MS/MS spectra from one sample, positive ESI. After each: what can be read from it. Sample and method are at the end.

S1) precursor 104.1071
56.0501:7 58.0657:219[C3H8N+ dimethyliminium] 59.0691:9 60.0450:60[C2H6NO+ (C3H8 lost)] 60.0814:165[C3H10N+ protonated trimethylamine] 61.0112:17 61.0847:7 88.0395:10 104.1071:999[C5H14NO+ precursor]
Assignment: Choline, C[N+](C)(C)CCO; C5H14NO, [M]+. No standard was run. Likely class: Organonitrogen compounds. Retention 16 s.
Chance of each structure for C5H14NO [M]+: 0.90 Choline, C[N+](C)(C)CCO; 0.10 none of these

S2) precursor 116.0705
55.0549:20 70.0656:999[C4H8N+ (CH2O2 lost)] 71.0689:51 72.0812:239[C4H10N+ (CO2 lost)] 116.0705:278[C5H10NO2+ precursor]
Assignment: Composition C5H10NO2+; not identified further. May be an in-source fragment. Retention 16 s.

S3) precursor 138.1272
55.9350:26 58.0658:6 70.9423:27 72.9376:10 74.0969:62[C4H12N+ (C5H4 lost)] 79.0547:7 80.9457:6 80.9482:16 81.0340:6 81.0703:9[C6H9+ (C3H7N lost)] 88.9527:15 88.9688:11 93.0700:35[C7H9+ (C2H7N lost)] 95.0494:6 96.0810:16[C6H10N+ (C3H6 lost)] 97.0651:6 98.0602:8 98.0969:7 105.0699:11 110.0601:9 110.0714:6 111.0554:18 111.0917:6 111.9684:80 113.9637:29 116.9661:26 116.9718:21 121.0284:8 121.1010:220[C9H13+ (NH3 lost)] 122.0598:8 122.1043:25 128.9505:43 129.9786:16 138.1273:999[C9H16N+ precursor]
Assignment: Composition C9H16N+; not identified further. Retention 31 s.

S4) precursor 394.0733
50.9180:44 56.0188:55 65.9369:55 75.9520:53 97.1302:52 149.0229:75[C8H5O3+] 153.9904:56 163.8156:59 175.0335:117 175.9441:52 176.8842:59 218.0417:999[C9H9NNaO4+] 219.0449:129 236.8227:58 249.0603:220[C9H13O8+] 270.9292:60 271.6978:68 283.0363:87 305.7311:72
Assignment: Likely formula C15H17NO10 ([M+Na]+, ion C15H17NNaO10+). Another ion of the same compound would help confirm this. Retention 60 s.

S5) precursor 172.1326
55.0185:50[C3H3O+] 67.0547:18[C5H7+] 91.0544:17[C7H7+ (C2H11NO2 lost)] 93.0700:22[C7H9+ (C2H9NO2 lost)] 95.0857:65[C7H11+ (C2H7NO2 lost)] 109.1011:35[C8H13+ (CH5NO2 lost)] 119.0853:83[C9H11+ (2 H2O + NH3 lost)] 136.1116:13[C9H14N+ (2 H2O lost)] 137.0957:376[C9H13O+ (H2O + NH3 lost)] 138.0990:40 154.1221:999[C9H16NO+ (H2O lost)] 155.1061:51[C9H15O2+ (NH3 lost)] 155.1254:117 172.1326:558[C9H18NO2+ precursor]
Assignment: gabapentin, C9H17NO2, [M+H]+, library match (level 2). SMILES C1(CN)(CC(=O)O)CCCCC1. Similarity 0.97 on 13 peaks. Retention 67 s.

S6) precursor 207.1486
58.0657:999[C3H8N+] 66.0064:40 72.9455:37 80.9482:147 82.9452:67 84.9600:267 100.0551:39 102.9703:50 104.8714:45 125.9861:91 143.9965:139 168.9916:40 184.9688:183 189.9976:51 203.8980:48 207.1490:64[C12H19N2O+ precursor]
Assignment: Likely formula C12H18N2O ([M+H]+, ion C12H19N2O+). Retention 95 s.
Chance of each structure for C12H18N2O [M+H]+: 0.38 Norlidocaine, CCNCC(=O)Nc1c(C)cccc1C; 0.05 2-(dimethylamino)-N-(2,6-dimethylphenyl)acetamide, Cc1cccc(C)c1NC(=O)CN(C)C; 0.57 none of these

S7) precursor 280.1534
60.0814:93[C3H10N+] 76.8715:20 82.9453:83 85.0287:999[C4H5O2+] 86.0321:68 90.9769:83 91.0544:57[C7H7+] 115.9126:26 144.1015:36 149.0227:44[C8H5O3+] 152.9367:27 210.0918:28 216.9504:29 219.0562:28 220.0592:37 221.0804:86[C12H13O4+ (C3H9N lost)] 222.1928:24 256.7487:27 280.1533:424[C15H22NO4+ precursor]
Assignment: Composition C15H22NO4+; not identified further. Likely class: Fatty Acyls. Retention 137 s.

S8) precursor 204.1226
51.9900:42 86.0967:999[C5H12N+] 87.1002:72 90.9769:154 102.0551:56[C4H8NO2+] 104.8892:48 105.8703:46 109.0646:65[C7H9O+ (C2H9NO3 lost)] 128.9506:64 132.1017:70[C6H14NO2+ (C3H4O2 lost)] 158.1171:896[C8H16NO2+ (CH2O2 lost)] 159.1205:145 163.9399:62 171.9555:49 181.0475:52
Assignment: Composition C9H18NO4+; not identified further. Retention 151 s.

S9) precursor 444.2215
56.0500:36 57.0045:31 67.9101:38 72.0813:105[C4H10N+] 74.0606:44[C3H8NO+] 80.9480:47 85.9728:38 86.0967:47[C5H12N+] 87.0443:48[C4H7O2+] 89.0601:94[C4H9O2+] 98.0966:116[C6H12N+] 116.0706:61[C5H10NO2+] 116.1068:121[C6H14NO+] 122.9838:40 141.0179:82[C6H5O4+] 159.0803:58[C11H11O+] 189.1073:50 191.1065:115[C12H15O2+] 268.1898:999[C15H26NO3+] 269.1932:173 310.2002:44[C17H28NO4+] 424.2066:45 431.6568:47 444.2205:359[C21H34NO9+ precursor]
Assignment: Likely formula C21H33NO9 ([M+H]+, ion C21H34NO9+). Retention 156 s.
Chance of each structure for C21H33NO9 [M+H]+: 0.22 COCCc1ccc(OCC(CNC(C)C)OC2OC(C(=O)O)C(O)C(O)C2O)cc1 (in silico); 0.78 none of these

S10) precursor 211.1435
56.0503:49[C3H6N+] 61.0402:48 70.0657:41[C4H8N+] 71.0497:39 80.9482:228 81.0703:55[C6H9+] 82.9454:112 83.0220:89 88.0761:149[C4H10NO+] 91.0546:94[C7H7+] 93.0701:999[C7H9+] 94.0735:61 95.0858:49[C7H11+] 97.0651:106[C6H9O+] 98.0966:41[C6H12N+] 105.0701:125[C8H9+] 107.0857:112[C8H11+] 109.0650:50[C7H9O+] 109.1014:42[C8H13+] 110.0965:208[C7H12N+] 119.0855:65[C9H11+ (C2H8N2O2 lost)] 123.0805:43[C8H11O+ (C3H8N2O lost)] 125.0958:39 126.1274:48[C8H16N+ (C3H3NO2 lost)] 133.1009:734[C10H13+ (CH6N2O2 lost)] 134.1043:83 135.1165:42[C10H15+ (CH4N2O2 lost)] 150.1274:94[C10H16N+ (CH3NO2 lost)] 151.1113:352[C10H15O+ (CH4N2O lost)] 152.1067:80[C9H14NO+ (C2H5NO lost)] 167.1541:60[C10H19N2+ (CO2 lost)] 168.1375:177[C10H18NO+ (HNCO lost)] 169.0853:63 175.1115:42 176.1064:59[C11H14NO+ (H2O + NH3 lost)] 194.1164:48[C11H16NO2+ (NH3 lost)]
Assignment: Composition C11H19N2O2+; not identified further. Retention 160 s.

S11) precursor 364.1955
80.9483:32 81.0702:66[C6H9+] 82.9452:52 85.0286:63[C4H5O2+] 90.9768:77 93.0702:232[C7H9+] 95.0857:99[C7H11+] 107.0856:385[C8H11+] 108.0886:41 113.0233:29 114.9304:24 115.8474:22 123.0804:30[C8H11O+] 131.0333:45 135.1165:999[C10H15+] 136.1199:104 141.0178:217[C6H5O4+] 153.1270:638[C10H17O+] 154.1303:74 159.0281:44[C6H7O5+] 230.0867:32 236.1384:32 247.1327:44 247.9390:32 265.1426:55 311.1479:53[C16H23O6+ (2 H2O + NH3 lost)]
Assignment: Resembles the [M+NH4]+ spectrum of 2-(hydroxymethyl)-6-[4-(hydroxymethyl)-1-propan-2-ylcyclohex-3-en-1-yl]oxyoxane-3,4,5-triol (CC(C)C1(OC2OC(CO)C(O)C(O)C2O)CC=C(CO)CC1, m/z 350.2173); the precursor differs by +O -H2. Ion C16H30NO8+, neutral C16H26O8. The formula is firmer than the structure. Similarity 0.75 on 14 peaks. Retention 179 s.

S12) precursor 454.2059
61.0485:13 72.9307:14 80.9482:20 85.0286:16 86.0967:628[C5H12N+] 87.1000:29 112.0756:26 142.1393:16 149.0594:27 168.1382:21 184.8682:15 193.0852:27 193.8595:14 250.1175:17 278.1741:999[C16H24NO3+] 279.1774:187 286.8365:16 297.3675:17 354.1368:17
Assignment: Likely formula C22H31NO9 ([M+H]+, ion C22H32NO9+). Likely class: Organooxygen compounds. Retention 194 s.
Chance of each structure for C22H31NO9 [M+H]+: 0.12 O=C(O)C1OC(Oc2cc(CCCCC(=O)N3CCCCC3)ccc2O)C(O)C(O)C1O (in silico); 0.10 O=C(O)C1OC(Oc2ccc(CCCCC(=O)N3CCCCC3)cc2O)C(O)C(O)C1O (in silico); 0.78 none of these

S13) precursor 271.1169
50.0240:45 60.0717:61 62.9824:55 70.0851:60 80.9483:175 82.9452:114 90.9769:773 93.0700:56[C7H9+] 98.9108:55 127.0494:56 131.0852:87[C10H11+] 135.0026:383 165.0905:82[C10H13O2+] 175.0750:111[C11H11O2+ (C2H8O4 lost)] 177.0904:294[C11H13O2+ (C2H6O4 lost)] 179.0697:239[C10H11O3+ (C3H8O3 lost)] 195.1010:258[C11H15O3+ (C2H4O3 lost)] 197.0804:889[C10H13O4+ (C3H6O2 lost)] 204.9573:79 221.0804:541[C12H13O4+ (CH6O2 lost)] 225.1116:125[C12H17O4+ (CH2O2 lost)] 239.0907:999[C12H15O5+ (CH4O lost)] 240.0943:157 268.3084:58
Assignment: Likely formula C13H18O6 ([M+H]+, ion C13H19O6+). Retention 223 s.

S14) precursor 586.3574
57.9652:51 85.0650:55[C5H9O+] 95.0857:52[C7H11+] 101.0596:94[C5H9O2+] 107.0856:54[C8H11+] 109.1014:65[C8H13+] 110.9202:50 121.1006:62[C9H13+] 123.1167:70[C9H15+] 127.9982:51 133.1009:114[C10H13+] 135.1167:186[C10H15+] 140.8612:50 141.0177:209[C6H5O4+] 147.1162:140[C11H15+] 149.1321:147[C11H17+] 161.1320:131[C12H17+] 170.0982:55 175.1471:72[C13H19+] 191.0396:59 195.1368:55[C12H19O2+] 201.1634:82[C15H21+] 215.1792:123[C16H23+] 223.0878:53 247.1676:84 275.2008:62[C18H27O2+] 339.2676:175 357.2779:999[C24H37O2+] 358.2820:303 397.1518:60 424.7979:65 524.1265:63 524.7071:66 556.2463:75
Assignment: Likely formula C30H48O10 ([M+NH4]+, ion C30H52NO10+). Likely class: Steroids and steroid derivatives. Retention 233 s.
Chance of each structure for C30H48O10 [M+NH4]+: 0.14 CC(CCC(=O)O)C1CCC2C3C(O)CC4CC(OC5OC(C(=O)O)C(O)C(O)C5O)CCC4(C)C3CCC12C; 0.11 chenodeoxycholoyl-24-O-(beta-glucuronate), CC(CCC(=O)OC1OC(C(=O)O)C(O)C(O)C1O)C1CCC2C3C(O)CC4CC(O)CCC4(C)C3CCC12C; 0.06 hyodeoxycholate 6-O-(beta-glucuronate), CC(CCC(=O)O)C1CCC2C3CC(OC4OC(C(=O)O)C(O)C(O)C4O)C4CC(O)CCC4(C)C3CCC12C; 0.05 deoxycholic acid 3-glucuronide, CC(CCC(=O)O)C1CCC2C3CCC4CC(OC5OC(C(=O)O)C(O)C(O)C5O)CCC4(C)C3CC(O)C12C; 0.64 none of these

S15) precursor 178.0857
57.0427:50 60.9068:52 62.9822:59 64.9780:71 74.0241:746[C2H4NO2+] 79.0296:55 88.0219:379 102.9372:66 105.0700:91[C8H9+ (C2H3NO2 lost)] 117.0698:999[C9H9+ (CH3NO2 lost)] 118.0731:91 121.1011:88 122.0600:73[C7H8NO+ (C3H4O lost)] 148.1449:57 155.9745:113 178.0853:87[C10H12NO2+ precursor]
Assignment: Likely formula C10H11NO2 ([M+H]+, ion C10H12NO2+). Retention 254 s.

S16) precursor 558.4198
55.0548:111[C4H7+] 57.0705:252[C4H9+] 58.9115:52 59.0498:559[C3H7O+] 64.9350:52 66.9468:63 73.0650:61[C4H9O+] 83.0858:84[C6H11+] 87.0443:100[C4H7O2+] 87.0806:100[C5H11O+] 89.0599:999[C4H9O2+] 90.9768:145 101.0594:61[C5H9O2+] 101.0963:357[C6H13O+] 103.0755:169[C5H11O2+] 131.1062:77[C7H15O2+] 133.0853:107[C6H13O3+] 145.1217:367[C8H17O2+] 147.1012:68[C7H15O3+] 159.1376:436[C9H19O2+] 203.1636:165[C11H23O3+] 226.9511:93 301.1869:82 313.2656:77 363.6981:79 400.2639:68 410.4886:66 412.0795:68 466.8232:72 486.0839:71
Assignment: Likely formula C27H56O10 ([M+NH4]+, ion C27H60NO10+). Likely class: Organooxygen compounds. Retention 273 s.

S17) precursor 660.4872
55.0549:79[C4H7+] 56.0060:49 57.0705:285[C4H9+] 59.0498:999[C3H7O+] 61.0300:59 69.0704:65[C5H9+] 87.0445:81[C4H7O2+] 87.0807:125[C5H11O+] 89.0600:593[C4H9O2+] 101.0599:68[C5H9O2+] 101.0962:191[C6H13O+] 103.0754:227[C5H11O2+] 115.1118:72[C7H15O+] 115.1476:59[C8H19+] 125.9249:61 131.1065:113[C7H15O2+] 145.1219:121[C8H17O2+] 147.1015:110[C7H15O3+] 152.9411:73 159.1375:312[C9H19O2+] 203.1630:88[C11H23O3+] 231.1889:65 355.6805:62 436.9859:64
Assignment: Likely formula C32H66O12 ([M+NH4]+, ion C32H70NO12+). Retention 286 s.

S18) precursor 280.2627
55.0549:453[C4H7+] 57.0705:509[C4H9+] 60.0450:466[C2H6NO+] 67.0549:278[C5H7+] 69.0704:759[C5H9+] 71.0861:258[C5H11+] 80.9483:163 81.0703:573[C6H9+] 82.9452:537 83.0859:999[C6H11+] 85.1016:224[C6H13+] 90.9771:427 91.8854:103 95.0857:508[C7H11+] 97.1014:716[C7H13+] 107.0859:115[C8H11+] 109.1014:401[C8H13+] 111.1170:207[C8H15+] 121.1011:198[C9H13+] 123.1169:264[C9H15+] 124.9498:117 125.1320:95[C9H17+] 133.0644:693 133.1012:150[C10H13+] 135.1170:146[C10H15+] 144.9272:291 151.1479:111[C11H19+] 165.1634:115[C12H21+] 181.1353:109 214.9481:102 220.0605:181 240.2680:661 245.2258:390[C18H29+ (H2O + NH3 lost)] 263.2365:265[C18H31O+ (NH3 lost)] 264.2395:151 280.2632:255[C18H34NO+ precursor]
Assignment: Composition C18H34NO+; not identified further. Retention 303 s.

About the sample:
Species: Homo sapiens
Acquired on: Q Exactive
Study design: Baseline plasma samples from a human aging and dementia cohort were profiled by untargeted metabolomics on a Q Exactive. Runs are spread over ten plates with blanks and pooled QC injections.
Material: blood plasma
Project: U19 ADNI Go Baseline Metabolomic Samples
